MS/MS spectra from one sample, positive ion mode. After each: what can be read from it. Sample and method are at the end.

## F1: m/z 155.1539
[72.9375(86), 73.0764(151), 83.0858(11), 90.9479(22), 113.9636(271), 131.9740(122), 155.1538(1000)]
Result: Unassigned. tR 3.3 min.

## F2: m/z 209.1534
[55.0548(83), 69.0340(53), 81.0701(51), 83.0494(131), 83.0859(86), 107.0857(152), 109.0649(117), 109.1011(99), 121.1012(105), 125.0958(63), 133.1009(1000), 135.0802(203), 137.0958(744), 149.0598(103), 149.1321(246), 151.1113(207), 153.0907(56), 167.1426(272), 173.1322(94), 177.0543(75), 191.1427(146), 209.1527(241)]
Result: Composition C13H21O2+; not identified further. tR 7.4 min.
Fragment ions: 55.0548 C4H7+; 69.0340 C4H5O+; 81.0701 C6H9+; 83.0494 C5H7O+; 83.0859 C6H11+; 107.0857 C8H11+; 109.0649 C7H9O+; 109.1011 C8H13+; 121.1012 C9H13+ loss of C4H8O2; 125.0958 C8H13O+ loss of C5H8O; 133.1009 C10H13+ loss of C3H8O2; 135.0802 C9H11O+ loss of C4H10O; 137.0958 C9H13O+ loss of C4H8O; 149.1321 C11H17+ loss of C2H4O2; 151.1113 C10H15O+ loss of C3H6O; 153.0907 C9H13O2+ loss of C4H8; 167.1426 C11H19O+ loss of C2H2O; 173.1322 C13H17+ loss of 2 H2O; 191.1427 C13H19O+ loss of H2O; 209.1527 precursor

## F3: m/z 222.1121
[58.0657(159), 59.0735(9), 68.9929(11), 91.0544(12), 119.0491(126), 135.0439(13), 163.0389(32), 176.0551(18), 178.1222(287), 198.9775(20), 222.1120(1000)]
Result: Composition C12H16NO3+; not identified further. tR 1.2 min.
Possible structures for C12H16NO3 [M]+ (probability): C[N+](C)(C)CC(=O)c1ccc(C(=O)O)cc1 (in silico) (9%); C[N+](C)(C)C(C(=O)O)C(=O)c1ccccc1 (in silico) (7%); not listed (84%)
Fragment ions: 58.0657 C3H8N+; 91.0544 C7H7+; 119.0491 C8H7O+; 135.0439 C8H7O2+ loss of C4H9NO; 163.0389 C9H7O3+ loss of C3H9N; 178.1222 C11H16NO+ loss of CO2; 222.1120 precursor

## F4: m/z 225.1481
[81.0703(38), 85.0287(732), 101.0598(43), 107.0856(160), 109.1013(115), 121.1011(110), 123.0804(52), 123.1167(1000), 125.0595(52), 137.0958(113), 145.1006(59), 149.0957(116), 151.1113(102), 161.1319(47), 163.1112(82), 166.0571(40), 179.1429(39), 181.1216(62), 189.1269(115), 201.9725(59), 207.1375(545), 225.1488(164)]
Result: Composition C13H21O3+; not identified further. tR 6.3 min.
Fragment ions: 85.0287 C4H5O2+; 101.0598 C5H9O2+; 107.0856 C8H11+; 109.1013 C8H13+; 121.1011 C9H13+; 123.0804 C8H11O+; 123.1167 C9H15+; 125.0595 C7H9O2+; 137.0958 C9H13O+ loss of C4H8O2; 145.1006 C11H13+ loss of C2H8O3; 149.0957 C10H13O+ loss of C3H8O2; 151.1113 C10H15O+ loss of C3H6O2; 161.1319 C12H17+ loss of CH2O2 + H2O; 163.1112 C11H15O+ loss of C2H6O2; 181.1216 C11H17O2+ loss of C2H4O; 189.1269 C13H17O+ loss of 2 H2O; 207.1375 C13H19O2+ loss of H2O; 225.1488 precursor

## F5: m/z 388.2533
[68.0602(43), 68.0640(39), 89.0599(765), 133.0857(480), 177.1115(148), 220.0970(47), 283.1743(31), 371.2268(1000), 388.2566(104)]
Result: Octaethylene glycol, OCCOCCOCCOCCOCCOCCOCCOCCO; C16H34O9, [M+NH4]+. No standard was run. Class: Organooxygen compounds. tR 5.0 min.
Possible structures for C16H34O9 [M+NH4]+ (probability): Octaethylene glycol, OCCOCCOCCOCCOCCOCCOCCOCCO (92%); not listed (8%)
Fragment ions: 89.0599 C4H9O2+; 133.0857 C6H13O3+; 177.1115 C8H17O4+; 371.2268 C16H35O9+ loss of NH3; 388.2566 precursor

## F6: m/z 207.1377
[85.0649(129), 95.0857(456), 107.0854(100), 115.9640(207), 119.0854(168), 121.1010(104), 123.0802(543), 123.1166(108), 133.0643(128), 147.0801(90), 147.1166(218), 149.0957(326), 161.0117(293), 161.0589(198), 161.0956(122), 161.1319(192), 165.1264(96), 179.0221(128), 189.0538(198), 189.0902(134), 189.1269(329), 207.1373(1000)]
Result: Composition C13H19O2+; not identified further. tR 6.5 min.
Fragment ions: 85.0649 C5H9O+; 95.0857 C7H11+; 107.0854 C8H11+; 119.0854 C9H11+ loss of C4H8O2; 121.1010 C9H13+ loss of C4H6O2; 123.0802 C8H11O+ loss of C5H8O; 123.1166 C9H15+ loss of C4H4O2; 133.0643 C9H9O+ loss of C4H10O; 147.0801 C10H11O+ loss of C3H8O; 147.1166 C11H15+ loss of C2H4O2; 149.0957 C10H13O+ loss of C3H6O; 161.0956 C11H13O+ loss of C2H6O; 161.1319 C12H17+ loss of CH2O2; 165.1264 C11H17O+ loss of C2H2O; 189.1269 C13H17O+ loss of H2O; 207.1373 precursor

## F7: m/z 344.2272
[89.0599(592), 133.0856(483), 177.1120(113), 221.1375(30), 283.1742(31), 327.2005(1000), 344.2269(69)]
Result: heptaethylene glycol, OCCOCCOCCOCCOCCOCCOCCO; C14H30O8, [M+NH4]+. No standard was run. Class: Organooxygen compounds. tR 3.5 min.
Possible structures for C14H30O8 [M+NH4]+ (probability): heptaethylene glycol, OCCOCCOCCOCCOCCOCCOCCO (94%); not listed (6%)
Fragment ions: 89.0599 C4H9O2+; 133.0856 C6H13O3+; 177.1120 C8H17O4+; 327.2005 C14H31O8+ loss of NH3; 344.2269 precursor

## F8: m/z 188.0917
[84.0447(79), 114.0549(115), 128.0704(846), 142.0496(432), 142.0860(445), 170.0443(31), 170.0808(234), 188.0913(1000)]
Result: Likely formula C8H13NO4 ([M+H]+, ion C8H14NO4+). Class: Carboxylic acids and derivatives. tR 1.0 min.
Possible structures for C8H13NO4 [M+H]+ (probability): 1-(2-carboxyethyl)pyrrolidine-2-carboxylic acid, O=C(O)CCN1CCCC1C(=O)O (50%); not listed (50%)
Fragment ions: 84.0447 C4H6NO+; 114.0549 C5H8NO2+ loss of C3H6O2; 128.0704 C6H10NO2+ loss of C2H4O2; 142.0496 C6H8NO3+ loss of C2H6O; 142.0860 C7H12NO2+ loss of CH2O2; 170.0808 C8H12NO3+ loss of H2O; 188.0913 precursor

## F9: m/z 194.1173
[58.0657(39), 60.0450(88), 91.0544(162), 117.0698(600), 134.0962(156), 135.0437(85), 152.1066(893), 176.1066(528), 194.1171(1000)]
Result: Likely formula C11H15NO2 ([M+H]+, ion C11H16NO2+). Class: Benzene and substituted derivatives. tR 6.3 min.
Possible structures for C11H15NO2 [M+H]+ (probability): N-(1-Hydroxy-3-phenylpropan-2-yl)acetamide, CC(=O)NC(CO)Cc1ccccc1 (50%); not listed (50%)
Fragment ions: 58.0657 C3H8N+; 60.0450 C2H6NO+; 91.0544 C7H7+; 117.0698 C9H9+ loss of C2H7NO2; 134.0962 C9H12N+ loss of C2H4O2; 135.0437 C8H7O2+ loss of C3H9N; 152.1066 C9H14NO+ loss of C2H2O; 176.1066 C11H14NO+ loss of H2O; 194.1171 precursor

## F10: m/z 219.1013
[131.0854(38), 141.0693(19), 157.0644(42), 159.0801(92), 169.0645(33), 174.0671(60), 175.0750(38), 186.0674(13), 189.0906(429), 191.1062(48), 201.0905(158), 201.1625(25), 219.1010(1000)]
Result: Composition C13H15O3+; not identified further. tR 7.3 min.
Fragment ions: 131.0854 C10H11+ loss of C3H4O3; 141.0693 C11H9+ loss of C2H6O3; 157.0644 C11H9O+ loss of C2H6O2; 159.0801 C11H11O+ loss of C2H4O2; 169.0645 C12H9O+ loss of CH6O2; 174.0671 C11H10O2+•; 175.0750 C11H11O2+ loss of C2H4O; 189.0906 C12H13O2+ loss of CH2O; 191.1062 C12H15O2+ loss of CO; 201.0905 C13H13O2+ loss of H2O; 219.1010 precursor

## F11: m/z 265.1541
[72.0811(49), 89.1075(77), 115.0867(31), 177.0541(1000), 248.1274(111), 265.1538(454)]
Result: [M+H]+, C14H20N2O3, COc1cc(C=CC(=O)NCCCCN)ccc1O, Feruloylputrescine [level 2]. (Phenylpropanoids and polyketides > Cinnamic acids and derivatives). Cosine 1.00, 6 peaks. tR 2.7 min.
Fragment ions: 72.0811 C4H10N+; 89.1075 C4H13N2+; 115.0867 C5H11N2O+; 177.0541 C10H9O3+ feruloyl acylium; 248.1274 C14H18NO3+ loss of NH3; 265.1538 precursor

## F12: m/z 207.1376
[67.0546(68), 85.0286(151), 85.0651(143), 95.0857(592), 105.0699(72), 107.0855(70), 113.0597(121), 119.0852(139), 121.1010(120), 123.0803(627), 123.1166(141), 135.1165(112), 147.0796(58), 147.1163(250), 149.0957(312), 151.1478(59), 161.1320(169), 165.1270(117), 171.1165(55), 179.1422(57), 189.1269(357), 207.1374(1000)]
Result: Composition C13H19O2+; not identified further. tR 5.2 min.
Fragment ions: 67.0546 C5H7+; 85.0286 C4H5O2+; 85.0651 C5H9O+; 95.0857 C7H11+; 105.0699 C8H9+; 107.0855 C8H11+; 113.0597 C6H9O2+ loss of C7H10; 119.0852 C9H11+ loss of C4H8O2; 121.1010 C9H13+ loss of C4H6O2; 123.0803 C8H11O+ loss of C5H8O; 123.1166 C9H15+ loss of C4H4O2; 135.1165 C10H15+ loss of C3H4O2; 147.0796 C10H11O+ loss of C3H8O; 147.1163 C11H15+ loss of C2H4O2; 149.0957 C10H13O+ loss of C3H6O; 151.1478 C11H19+ loss of C2O2; 161.1320 C12H17+ loss of CH2O2; 165.1270 C11H17O+ loss of C2H2O; 171.1165 C13H15+ loss of 2 H2O; 179.1422 C12H19O+ loss of CO; 189.1269 C13H17O+ loss of H2O; 207.1374 precursor

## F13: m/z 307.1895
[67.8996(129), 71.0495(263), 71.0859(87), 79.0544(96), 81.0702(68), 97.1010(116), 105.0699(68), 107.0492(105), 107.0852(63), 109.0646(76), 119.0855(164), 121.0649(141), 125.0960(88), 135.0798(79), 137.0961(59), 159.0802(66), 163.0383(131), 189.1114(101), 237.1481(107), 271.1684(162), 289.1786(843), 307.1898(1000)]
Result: Composition C18H27O4+; not identified further. tR 6.9 min.
Fragment ions: 71.0495 C4H7O+; 71.0859 C5H11+; 79.0544 C6H7+; 81.0702 C6H9+; 97.1010 C7H13+; 105.0699 C8H9+; 107.0492 C7H7O+; 107.0852 C8H11+; 109.0646 C7H9O+; 119.0855 C9H11+; 121.0649 C8H9O+; 125.0960 C8H13O+; 135.0798 C9H11O+; 137.0961 C9H13O+; 159.0802 C11H11O+; 163.0383 C9H7O3+; 189.1114 C9H17O4+; 237.1481 C14H21O3+ loss of C4H6O; 271.1684 C18H23O2+ loss of 2 H2O; 289.1786 C18H25O3+ loss of H2O; 307.1898 precursor

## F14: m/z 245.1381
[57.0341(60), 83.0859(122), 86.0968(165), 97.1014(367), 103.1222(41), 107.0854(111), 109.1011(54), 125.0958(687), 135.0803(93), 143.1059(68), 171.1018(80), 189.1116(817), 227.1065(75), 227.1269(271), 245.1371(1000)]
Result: Level 4: C12H20O5 | [M+H]+. tR 7.4 min.
Fragment ions: 57.0341 C3H5O+; 83.0859 C6H11+; 97.1014 C7H13+; 107.0854 C8H11+; 109.1011 C8H13+; 125.0958 C8H13O+; 135.0803 C9H11O+; 143.1059 C8H15O2+; 171.1018 C9H15O3+ loss of C3H6O2; 189.1116 C9H17O4+ loss of C3H4O; 227.1269 C12H19O4+ loss of H2O; 245.1371 precursor

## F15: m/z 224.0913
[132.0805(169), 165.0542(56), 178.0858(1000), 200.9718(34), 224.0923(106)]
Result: Likely formula C11H13NO4 ([M+H]+, ion C11H14NO4+). Class: Carboxylic acids and derivatives. tR 1.5 min.
Possible structures for C11H13NO4 [M+H]+ (probability): 2-(carboxymethylamino)-3-phenylpropanoic acid, O=C(O)CNC(Cc1ccccc1)C(=O)O (35%); not listed (65%)
Fragment ions: 132.0805 C9H10N+ loss of C2H4O4; 165.0542 C9H9O3+ loss of C2H5NO; 178.0858 C10H12NO2+ loss of CH2O2; 224.0923 precursor

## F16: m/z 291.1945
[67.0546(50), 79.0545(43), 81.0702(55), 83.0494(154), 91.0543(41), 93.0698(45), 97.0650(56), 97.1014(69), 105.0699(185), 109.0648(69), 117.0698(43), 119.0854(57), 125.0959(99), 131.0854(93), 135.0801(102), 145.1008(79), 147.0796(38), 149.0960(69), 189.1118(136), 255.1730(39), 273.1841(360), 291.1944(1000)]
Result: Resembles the [M+H-2H2O]+ spectrum of FA 18:2;O3 (m/z 293.2111); the precursor differs by -H2. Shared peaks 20, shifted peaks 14. Ion formula C18H27O3+. Treat the relationship as a lead only. tR 7.6 min.
Fragment ions: 67.0546 C5H7+; 79.0545 C6H7+; 81.0702 C6H9+; 91.0543 C7H7+; 93.0698 C7H9+; 97.0650 C6H9O+; 97.1014 C7H13+; 105.0699 C8H9+; 109.0648 C7H9O+; 117.0698 C9H9+; 119.0854 C9H11+; 125.0959 C8H13O+; 131.0854 C10H11+; 135.0801 C9H11O+; 145.1008 C11H13+; 147.0796 C10H11O+; 149.0960 C10H13O+; 273.1841 C18H25O2+ loss of H2O; 291.1944 precursor

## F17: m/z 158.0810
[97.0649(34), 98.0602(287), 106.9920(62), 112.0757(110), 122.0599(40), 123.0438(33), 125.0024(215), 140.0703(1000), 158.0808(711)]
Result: Likely formula C7H11NO3 ([M+H]+, ion C7H12NO3+). tR 1.5 min.
Fragment ions: 98.0602 C5H8NO+ loss of C2H4O2; 112.0757 C6H10NO+ loss of CH2O2; 140.0703 C7H10NO2+ loss of H2O; 158.0808 precursor

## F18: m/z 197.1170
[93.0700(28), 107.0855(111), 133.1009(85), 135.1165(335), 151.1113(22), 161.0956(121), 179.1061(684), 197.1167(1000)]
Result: [M+H]+, C11H16O3, CC1(C)CC(O)CC2(C)OC(=O)C=C12, Loliolide [level 2]. (Organoheterocyclic compounds > Benzofurans). tR 6.8 min.
Fragment ions: 93.0700 C7H9+; 107.0855 C8H11+ loss of C3H6O3; 133.1009 C10H13+ loss of CH2O2 + H2O; 135.1165 C10H15+ loss of CH2O3; 151.1113 C10H15O+ loss of CH2O2; 161.0956 C11H13O+ loss of 2 H2O; 179.1061 C11H15O2+ loss of H2O; 197.1167 precursor

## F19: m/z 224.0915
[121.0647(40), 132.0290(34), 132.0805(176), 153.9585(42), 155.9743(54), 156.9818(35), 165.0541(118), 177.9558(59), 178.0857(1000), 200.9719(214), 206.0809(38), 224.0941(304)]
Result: Likely formula C11H13NO4 ([M+H]+, ion C11H14NO4+). Class: Carboxylic acids and derivatives. tR 1.1 min.
Fragment ions: 132.0805 C9H10N+ loss of C2H4O4; 165.0541 C9H9O3+ loss of C2H5NO; 178.0857 C10H12NO2+ loss of CH2O2; 224.0941 precursor

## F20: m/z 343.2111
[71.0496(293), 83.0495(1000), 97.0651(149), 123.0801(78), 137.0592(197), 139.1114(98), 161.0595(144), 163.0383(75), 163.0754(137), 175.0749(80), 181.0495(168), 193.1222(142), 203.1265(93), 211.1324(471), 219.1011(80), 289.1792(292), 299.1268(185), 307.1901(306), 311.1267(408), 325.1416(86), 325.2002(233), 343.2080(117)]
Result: Composition C18H31O6+; not identified further. tR 7.2 min.
Fragment ions: 71.0496 C4H7O+; 83.0495 C5H7O+; 97.0651 C6H9O+; 123.0801 C8H11O+; 137.0592 C8H9O2+; 139.1114 C9H15O+; 161.0595 C10H9O2+; 163.0383 C9H7O3+; 163.0754 C10H11O2+; 175.0749 C11H11O2+; 181.0495 C9H9O4+; 193.1222 C12H17O2+; 211.1324 C12H19O3+; 289.1792 C18H25O3+ loss of 3 H2O; 307.1901 C18H27O4+ loss of 2 H2O; 325.2002 C18H29O5+ loss of H2O; 343.2080 precursor

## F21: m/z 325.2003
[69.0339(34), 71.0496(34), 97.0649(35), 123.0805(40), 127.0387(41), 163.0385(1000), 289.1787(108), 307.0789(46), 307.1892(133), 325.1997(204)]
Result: Best ion formula, uncertain: C18H29O5+. tR 7.6 min.
Fragment ions: 123.0805 C8H11O+; 127.0387 C6H7O3+; 163.0385 C9H7O3+; 289.1787 C18H25O3+ loss of 2 H2O; 307.1892 C18H27O4+ loss of H2O; 325.1997 precursor

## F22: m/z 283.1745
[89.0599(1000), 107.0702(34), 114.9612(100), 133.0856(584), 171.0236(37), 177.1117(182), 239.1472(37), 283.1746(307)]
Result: Neutral formula C12H26O7 ([M+H]+); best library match Hexaethylene glycol, SMILES OCCOCCOCCOCCOCCOCCO. Class: Organic oxygen compounds / Organooxygen compounds. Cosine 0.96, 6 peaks. tR 2.5 min.
Fragment ions: 89.0599 C4H9O2+; 133.0856 C6H13O3+; 177.1117 C8H17O4+; 283.1746 precursor

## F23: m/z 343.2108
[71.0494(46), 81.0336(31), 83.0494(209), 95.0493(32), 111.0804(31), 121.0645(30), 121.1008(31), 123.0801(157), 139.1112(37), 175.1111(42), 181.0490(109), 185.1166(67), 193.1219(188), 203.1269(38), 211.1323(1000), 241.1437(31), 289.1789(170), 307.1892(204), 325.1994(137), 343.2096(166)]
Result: Composition C18H31O6+; not identified further. tR 7.5 min.
Fragment ions: 71.0494 C4H7O+; 83.0494 C5H7O+; 123.0801 C8H11O+; 175.1111 C12H15O+; 181.0490 C9H9O4+; 185.1166 C10H17O3+; 193.1219 C12H17O2+; 211.1323 C12H19O3+; 289.1789 C18H25O3+ loss of 3 H2O; 307.1892 C18H27O4+ loss of 2 H2O; 343.2096 precursor

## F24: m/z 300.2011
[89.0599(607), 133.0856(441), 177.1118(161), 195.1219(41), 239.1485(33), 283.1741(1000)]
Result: Hexaethylene glycol, OCCOCCOCCOCCOCCOCCO; C12H26O7, [M+NH4]+. No standard was run. Class: Organooxygen compounds. tR 2.4 min.
Possible structures for C12H26O7 [M+NH4]+ (probability): Hexaethylene glycol, OCCOCCOCCOCCOCCOCCO (94%); not listed (6%)
Fragment ions: 89.0599 C4H9O2+; 133.0856 C6H13O3+; 195.1219 C8H19O5+; 283.1741 C12H27O7+ loss of NH3

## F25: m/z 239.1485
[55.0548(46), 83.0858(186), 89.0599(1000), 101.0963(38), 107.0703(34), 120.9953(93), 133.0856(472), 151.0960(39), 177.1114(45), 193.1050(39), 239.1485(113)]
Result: Composition C10H23O6+; not identified further. Class: Organooxygen compounds. tR 1.8 min.
Fragment ions: 55.0548 C4H7+; 83.0858 C6H11+; 89.0599 C4H9O2+; 133.0856 C6H13O3+; 177.1114 C8H17O4+ loss of C2H6O2; 239.1485 precursor

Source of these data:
Source: Solanum
MS platform: Q Exactive Plus
Preparation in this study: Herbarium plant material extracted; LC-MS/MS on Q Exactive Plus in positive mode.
Sample: method: positive mode, Q Exactive Plus; material: herbarium plant specimen
Project: RFA Herbarium Solanum samples 2018
